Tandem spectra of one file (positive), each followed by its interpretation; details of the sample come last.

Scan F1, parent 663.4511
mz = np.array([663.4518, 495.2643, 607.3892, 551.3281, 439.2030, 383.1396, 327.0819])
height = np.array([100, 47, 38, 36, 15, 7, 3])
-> Tris(2,4-di-tert-butylphenyl)phosphate, C42H63O4P, [M+H]+, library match (level 2). SMILES CC(C)(C)c1ccc(OP(=O)(Oc2ccc(C(C)(C)C)cc2C(C)(C)C)Oc2ccc(C(C)(C)C)cc2C(C)(C)C)c(C(C)(C)C)c1. Belongs to Organic acids and derivatives > Organic phosphoric acids and derivatives. RT 7.6 min.
Peak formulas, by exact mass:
- 383.1396 C22H24O4P+
- 439.2030 C26H32O4P+
- 495.2643 C30H40O4P+
- 551.3281 C34H48O4P+
- 607.3892 C38H56O4P+ (C4H8 lost)
- 663.4518 precursor

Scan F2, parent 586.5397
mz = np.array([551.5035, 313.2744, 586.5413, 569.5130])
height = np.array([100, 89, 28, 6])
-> DG 16:0_16:0, C35H68O5, [M+NH4]+; diacylglycerol by its class-specific fragments. RT 7.9 min.
Peak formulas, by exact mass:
- 313.2744 C19H37O3+
- 551.5035 C35H67O4+ (H2O + NH3 lost)
- 569.5130 C35H69O5+ (NH3 lost)
- 586.5413 precursor

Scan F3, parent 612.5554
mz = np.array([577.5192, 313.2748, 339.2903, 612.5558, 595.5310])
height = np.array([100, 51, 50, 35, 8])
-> DG 16:0_18:1, C37H70O5, [M+NH4]+; diacylglycerol by its class-specific fragments. RT 7.9 min.
Peak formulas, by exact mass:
- 313.2748 C19H37O3+
- 339.2903 C21H39O3+
- 577.5192 C37H69O4+ (H2O + NH3 lost)
- 595.5310 C37H71O5+ (NH3 lost)
- 612.5558 precursor

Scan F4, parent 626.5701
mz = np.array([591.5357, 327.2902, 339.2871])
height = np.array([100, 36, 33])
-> DG 17:0_18:1, C38H72O5, [M+NH4]+; diacylglycerol by its class-specific fragments. Chain lengths come from the fragments; sn-positions and double-bond positions are open. RT 8.1 min.
Peak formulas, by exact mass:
- 327.2902 C20H39O3+
- 591.5357 C38H71O4+ (H2O + NH3 lost)

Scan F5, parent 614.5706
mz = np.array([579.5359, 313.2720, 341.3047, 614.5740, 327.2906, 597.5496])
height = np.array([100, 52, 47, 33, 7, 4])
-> DG 16:0_18:0, C37H72O5, [M+NH4]+; diacylglycerol by its class-specific fragments. RT 8.3 min.
Peak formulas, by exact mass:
- 313.2720 C19H37O3+
- 327.2906 C20H39O3+
- 341.3047 C21H41O3+
- 579.5359 C37H71O4+ (H2O + NH3 lost)
- 597.5496 C37H73O5+ (NH3 lost)
- 614.5740 precursor

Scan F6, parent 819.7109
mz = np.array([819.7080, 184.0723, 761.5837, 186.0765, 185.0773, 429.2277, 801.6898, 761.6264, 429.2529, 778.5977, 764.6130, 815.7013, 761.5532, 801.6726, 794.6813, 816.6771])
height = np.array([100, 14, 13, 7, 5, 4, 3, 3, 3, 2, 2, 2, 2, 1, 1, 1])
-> Not annotated. RT 8.3 min.

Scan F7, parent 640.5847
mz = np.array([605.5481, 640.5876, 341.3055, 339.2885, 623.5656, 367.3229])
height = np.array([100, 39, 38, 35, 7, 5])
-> Head-group and chain ions give diacylglycerol: DG 18:0_18:1, C39H74O5, [M+NH4]+. Double-bond positions are not determined. RT 8.4 min.
Peak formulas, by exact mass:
- 339.2885 C21H39O3+
- 341.3055 C21H41O3+
- 367.3229 C23H43O3+
- 605.5481 C39H73O4+ (H2O + NH3 lost)
- 623.5656 C39H75O5+ (NH3 lost)
- 640.5876 precursor

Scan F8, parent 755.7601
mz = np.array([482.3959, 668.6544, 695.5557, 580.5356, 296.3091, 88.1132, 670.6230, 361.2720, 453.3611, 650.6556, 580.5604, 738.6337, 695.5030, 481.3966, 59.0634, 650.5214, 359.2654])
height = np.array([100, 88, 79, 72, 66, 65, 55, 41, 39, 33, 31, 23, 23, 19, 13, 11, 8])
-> No confident match or formula. RT 8.7 min.

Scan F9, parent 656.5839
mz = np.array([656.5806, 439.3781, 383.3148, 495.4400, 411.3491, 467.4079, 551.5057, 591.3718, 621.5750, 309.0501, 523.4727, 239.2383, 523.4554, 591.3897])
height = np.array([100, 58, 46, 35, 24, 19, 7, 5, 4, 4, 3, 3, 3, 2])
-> Level 3: TG 36:0 | C39H74O6 | [M+NH4]+. Only the total of carbons and double bonds is known. RT 8.7 min.
Peak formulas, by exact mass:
- 239.2383 C16H31O+
- 383.3148 C23H43O4+
- 411.3491 C25H47O4+
- 439.3781 C27H51O4+
- 467.4079 C29H55O4+
- 495.4400 C31H59O4+
- 523.4727 C33H63O4+
- 551.5057 C35H67O4+
- 656.5806 precursor

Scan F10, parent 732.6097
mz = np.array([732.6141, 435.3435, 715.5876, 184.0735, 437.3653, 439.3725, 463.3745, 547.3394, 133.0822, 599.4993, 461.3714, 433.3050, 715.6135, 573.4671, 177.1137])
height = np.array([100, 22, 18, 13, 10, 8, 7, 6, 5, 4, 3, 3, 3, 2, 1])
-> Level 3: TG 42:4 | C45H78O6 | [M+NH4]+. RT 8.7 min.
Peak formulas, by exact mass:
- 437.3653 C27H49O4+
- 715.5876 C45H79O6+ (NH3 lost)
- 715.6135 C45H81NO5+•
- 732.6141 precursor

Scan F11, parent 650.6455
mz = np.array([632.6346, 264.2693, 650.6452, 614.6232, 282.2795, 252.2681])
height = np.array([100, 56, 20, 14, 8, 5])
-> Lipid: Cer 18:1;O2/24:0 (C42H83NO3, [M+H]+). RT 8.9 min.
Peak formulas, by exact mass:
- 252.2681 C17H34N+
- 264.2693 C18H34N+
- 282.2795 C18H36NO+
- 614.6232 C42H80NO+ (2 H2O lost)
- 632.6346 C42H82NO2+ (H2O lost)
- 650.6452 precursor

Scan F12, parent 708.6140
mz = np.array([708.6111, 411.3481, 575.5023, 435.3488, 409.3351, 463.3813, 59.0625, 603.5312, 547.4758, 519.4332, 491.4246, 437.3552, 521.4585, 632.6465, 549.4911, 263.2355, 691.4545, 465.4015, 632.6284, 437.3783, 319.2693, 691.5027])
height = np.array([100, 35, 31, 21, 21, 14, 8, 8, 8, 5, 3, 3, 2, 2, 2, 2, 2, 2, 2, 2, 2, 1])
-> triacylglycerol; TG 40:2; C43H78O6; [M+NH4]+. RT 8.9 min.
Peak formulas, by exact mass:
- 263.2355 C18H31O+
- 411.3481 C25H47O4+
- 435.3488 C27H47O4+
- 463.3813 C29H51O4+
- 521.4585 C33H61O4+
- 547.4758 C35H63O4+
- 549.4911 C35H65O4+
- 575.5023 C37H67O4+
- 603.5312 C39H71O4+
- 708.6111 precursor

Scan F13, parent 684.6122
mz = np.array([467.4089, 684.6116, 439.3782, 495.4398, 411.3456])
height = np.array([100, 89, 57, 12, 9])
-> triacylglycerol; TG 38:0; C41H78O6; [M+NH4]+. RT 9.1 min.
Peak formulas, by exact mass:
- 411.3456 C25H47O4+
- 439.3782 C27H51O4+
- 467.4089 C29H55O4+
- 495.4398 C31H59O4+
- 684.6116 precursor

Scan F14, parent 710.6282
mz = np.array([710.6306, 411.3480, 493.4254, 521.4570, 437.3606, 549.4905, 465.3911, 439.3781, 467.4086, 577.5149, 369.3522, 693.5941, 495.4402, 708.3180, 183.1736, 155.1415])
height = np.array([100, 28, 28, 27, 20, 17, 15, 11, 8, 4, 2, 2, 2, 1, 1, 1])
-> [M+NH4]+ of TG 40:1, C43H80O6 (rule-based lipid annotation). Only the total of carbons and double bonds is known. RT 9.2 min.
Peak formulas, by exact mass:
- 183.1736 C12H23O+
- 369.3522 C27H45+
- 411.3480 C25H47O4+
- 437.3606 C27H49O4+
- 439.3781 C27H51O4+
- 465.3911 C29H53O4+
- 467.4086 C29H55O4+
- 493.4254 C31H57O4+
- 495.4402 C31H59O4+
- 521.4570 C33H61O4+
- 549.4905 C35H65O4+
- 710.6306 precursor

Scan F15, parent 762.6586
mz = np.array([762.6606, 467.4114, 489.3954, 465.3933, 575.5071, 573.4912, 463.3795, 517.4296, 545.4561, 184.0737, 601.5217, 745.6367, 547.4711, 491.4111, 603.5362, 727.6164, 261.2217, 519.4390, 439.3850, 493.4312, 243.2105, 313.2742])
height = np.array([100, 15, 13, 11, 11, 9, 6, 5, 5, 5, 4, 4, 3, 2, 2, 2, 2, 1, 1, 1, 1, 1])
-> [M+NH4]+ of TG 44:3, C47H84O6 (rule-based lipid annotation). RT 9.4 min.
Peak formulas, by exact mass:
- 243.2105 C18H27+
- 261.2217 C18H29O+
- 313.2742 C19H37O3+
- 463.3795 C29H51O4+
- 465.3933 C29H53O4+
- 467.4114 C29H55O4+
- 489.3954 C31H53O4+
- 491.4111 C31H55O4+
- 519.4390 C33H59O4+
- 545.4561 C35H61O4+
- 547.4711 C35H63O4+
- 573.4912 C37H65O4+
- 575.5071 C37H67O4+
- 601.5217 C39H69O4+
- 603.5362 C39H71O4+
- 745.6367 C47H85O6+ (NH3 lost)
- 762.6606 precursor

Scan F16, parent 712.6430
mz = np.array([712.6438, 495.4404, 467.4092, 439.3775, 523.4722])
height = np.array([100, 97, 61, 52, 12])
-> Level 3: TG 40:0 | C43H82O6 | [M+NH4]+. Only the total of carbons and double bonds is known. RT 9.4 min.
Peak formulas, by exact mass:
- 439.3775 C27H51O4+
- 467.4092 C29H55O4+
- 495.4404 C31H59O4+
- 523.4722 C33H63O4+
- 712.6438 precursor

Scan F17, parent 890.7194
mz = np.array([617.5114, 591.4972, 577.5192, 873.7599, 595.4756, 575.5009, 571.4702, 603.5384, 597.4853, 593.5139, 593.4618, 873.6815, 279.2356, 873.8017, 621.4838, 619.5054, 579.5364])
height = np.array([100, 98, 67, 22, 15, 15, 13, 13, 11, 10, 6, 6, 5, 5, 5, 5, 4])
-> Best ion formula, uncertain: C57H96NO6+. RT 9.5 min.
Peak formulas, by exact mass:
- 571.4702 C37H63O4+
- 575.5009 C37H67O4+
- 577.5192 C37H69O4+
- 579.5364 C37H71O4+
- 591.4972 C37H67O5+
- 593.5139 C37H69O5+
- 595.4756 C39H63O4+
- 597.4853 C39H65O4+
- 617.5114 C39H69O5+
- 619.5054 C42H67O3+

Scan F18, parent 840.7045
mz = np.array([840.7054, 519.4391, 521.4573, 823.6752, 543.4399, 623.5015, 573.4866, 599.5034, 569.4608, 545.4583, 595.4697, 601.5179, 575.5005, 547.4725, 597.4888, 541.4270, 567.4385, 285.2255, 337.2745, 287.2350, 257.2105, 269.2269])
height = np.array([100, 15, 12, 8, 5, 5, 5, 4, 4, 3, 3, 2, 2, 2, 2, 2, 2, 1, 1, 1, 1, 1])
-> Level 3: TG 50:6 | C53H90O6 | [M+NH4]+. RT 9.6 min.
Peak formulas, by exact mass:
- 257.2105 C15H29O3+
- 269.2269 C20H29+
- 337.2745 C21H37O3+
- 519.4391 C33H59O4+
- 521.4573 C33H61O4+
- 541.4270 C35H57O4+
- 543.4399 C35H59O4+
- 545.4583 C35H61O4+
- 547.4725 C35H63O4+
- 567.4385 C37H59O4+
- 573.4866 C37H65O4+
- 575.5005 C37H67O4+
- 595.4697 C39H63O4+
- 597.4888 C39H65O4+
- 599.5034 C39H67O4+
- 601.5179 C39H69O4+
- 623.5015 C41H67O4+
- 840.7054 precursor

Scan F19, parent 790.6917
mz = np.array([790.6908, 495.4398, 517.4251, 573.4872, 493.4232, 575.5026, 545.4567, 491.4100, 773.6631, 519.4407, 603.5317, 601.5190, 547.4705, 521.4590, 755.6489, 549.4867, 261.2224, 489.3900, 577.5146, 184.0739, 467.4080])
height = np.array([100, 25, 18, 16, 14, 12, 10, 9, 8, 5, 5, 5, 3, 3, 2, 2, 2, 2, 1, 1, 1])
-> [M+NH4]+ of TG 46:3, C49H88O6 (rule-based lipid annotation). RT 9.7 min.
Peak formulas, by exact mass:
- 261.2224 C18H29O+
- 467.4080 C29H55O4+
- 491.4100 C31H55O4+
- 493.4232 C31H57O4+
- 495.4398 C31H59O4+
- 517.4251 C33H57O4+
- 519.4407 C33H59O4+
- 521.4590 C33H61O4+
- 545.4567 C35H61O4+
- 547.4705 C35H63O4+
- 549.4867 C35H65O4+
- 573.4872 C37H65O4+
- 575.5026 C37H67O4+
- 601.5190 C39H69O4+
- 603.5317 C39H71O4+
- 773.6631 C49H89O6+ (NH3 lost)
- 790.6908 precursor

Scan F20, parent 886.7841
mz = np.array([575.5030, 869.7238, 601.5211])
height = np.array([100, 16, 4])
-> [M+NH4]+ of TG 53:4, C56H100O6 (rule-based lipid annotation). Only the total of carbons and double bonds is known. RT 9.7 min.
Peak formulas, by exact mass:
- 575.5030 C37H67O4+
- 601.5211 C39H69O4+

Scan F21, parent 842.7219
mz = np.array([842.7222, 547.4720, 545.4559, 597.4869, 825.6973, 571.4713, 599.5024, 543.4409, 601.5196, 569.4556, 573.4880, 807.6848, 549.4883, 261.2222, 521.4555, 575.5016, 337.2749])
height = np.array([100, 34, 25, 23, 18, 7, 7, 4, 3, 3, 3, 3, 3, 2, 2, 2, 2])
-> Level 3: TG 50:5 | C53H92O6 | [M+NH4]+. RT 9.8 min.
Peak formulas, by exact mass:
- 261.2222 C18H29O+
- 337.2749 C21H37O3+
- 521.4555 C33H61O4+
- 543.4409 C35H59O4+
- 545.4559 C35H61O4+
- 547.4720 C35H63O4+
- 549.4883 C35H65O4+
- 569.4556 C37H61O4+
- 571.4713 C37H63O4+
- 573.4880 C37H65O4+
- 575.5016 C37H67O4+
- 597.4869 C39H65O4+
- 599.5024 C39H67O4+
- 601.5196 C39H69O4+
- 807.6848 C53H91O5+ (H2O + NH3 lost)
- 825.6973 C53H93O6+ (NH3 lost)
- 842.7222 precursor

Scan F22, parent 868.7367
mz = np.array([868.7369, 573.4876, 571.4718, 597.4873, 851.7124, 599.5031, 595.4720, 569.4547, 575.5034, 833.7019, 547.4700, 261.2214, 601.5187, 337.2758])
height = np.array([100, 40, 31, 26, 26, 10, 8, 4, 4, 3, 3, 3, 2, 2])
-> triacylglycerol; TG 52:6; C55H94O6; [M+NH4]+. RT 9.8 min.
Peak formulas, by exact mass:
- 261.2214 C18H29O+
- 337.2758 C21H37O3+
- 547.4700 C35H63O4+
- 569.4547 C37H61O4+
- 571.4718 C37H63O4+
- 573.4876 C37H65O4+
- 575.5034 C37H67O4+
- 595.4720 C39H63O4+
- 597.4873 C39H65O4+
- 599.5031 C39H67O4+
- 601.5187 C39H69O4+
- 833.7019 C55H93O5+ (H2O + NH3 lost)
- 851.7124 C55H95O6+ (NH3 lost)
- 868.7369 precursor

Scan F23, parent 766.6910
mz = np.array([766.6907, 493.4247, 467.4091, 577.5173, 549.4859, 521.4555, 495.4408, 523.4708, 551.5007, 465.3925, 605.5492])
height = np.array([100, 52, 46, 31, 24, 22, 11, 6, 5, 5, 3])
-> triacylglycerol; TG 44:1; C47H88O6; [M+NH4]+. RT 9.8 min.
Peak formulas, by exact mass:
- 465.3925 C29H53O4+
- 467.4091 C29H55O4+
- 493.4247 C31H57O4+
- 495.4408 C31H59O4+
- 521.4555 C33H61O4+
- 523.4708 C33H63O4+
- 549.4859 C35H65O4+
- 551.5007 C35H67O4+
- 577.5173 C37H69O4+
- 605.5492 C39H73O4+
- 766.6907 precursor

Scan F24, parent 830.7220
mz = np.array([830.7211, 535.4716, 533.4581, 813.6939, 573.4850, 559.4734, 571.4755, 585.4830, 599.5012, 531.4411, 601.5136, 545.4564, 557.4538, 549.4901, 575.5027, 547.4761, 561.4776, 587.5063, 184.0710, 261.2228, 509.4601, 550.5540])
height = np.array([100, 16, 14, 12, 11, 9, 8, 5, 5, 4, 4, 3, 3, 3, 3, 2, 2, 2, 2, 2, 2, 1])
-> triacylglycerol; TG 49:4; C52H92O6; [M+NH4]+. RT 9.8 min.
Peak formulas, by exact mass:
- 261.2228 C18H29O+
- 531.4411 C34H59O4+
- 533.4581 C34H61O4+
- 535.4716 C34H63O4+
- 545.4564 C35H61O4+
- 547.4761 C35H63O4+
- 549.4901 C35H65O4+
- 550.5540 C36H72NO2+
- 557.4538 C36H61O4+
- 559.4734 C36H63O4+
- 571.4755 C37H63O4+
- 573.4850 C37H65O4+
- 575.5027 C37H67O4+
- 587.5063 C38H67O4+
- 599.5012 C39H67O4+
- 813.6939 C52H93O6+ (NH3 lost)
- 830.7211 precursor

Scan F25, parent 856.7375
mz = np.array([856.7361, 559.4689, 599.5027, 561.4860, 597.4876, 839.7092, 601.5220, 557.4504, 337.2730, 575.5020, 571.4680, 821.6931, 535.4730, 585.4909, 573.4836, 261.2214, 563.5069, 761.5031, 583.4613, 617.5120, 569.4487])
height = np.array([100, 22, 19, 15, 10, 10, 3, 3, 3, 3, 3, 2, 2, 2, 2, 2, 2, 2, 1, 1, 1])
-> Lipid: TG 51:5 (C54H94O6, [M+NH4]+). Sum composition; the individual chains are not resolved. RT 9.9 min.
Peak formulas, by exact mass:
- 261.2214 C18H29O+
- 337.2730 C21H37O3+
- 535.4730 C34H63O4+
- 559.4689 C36H63O4+
- 561.4860 C36H65O4+
- 575.5020 C37H67O4+
- 585.4909 C38H65O4+
- 597.4876 C39H65O4+
- 599.5027 C39H67O4+
- 601.5220 C39H69O4+
- 617.5120 C39H69O5+
- 839.7092 C54H95O6+ (NH3 lost)
- 856.7361 precursor

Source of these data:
Method: QTOF positive mode
Run type: pooled QC
Dataset: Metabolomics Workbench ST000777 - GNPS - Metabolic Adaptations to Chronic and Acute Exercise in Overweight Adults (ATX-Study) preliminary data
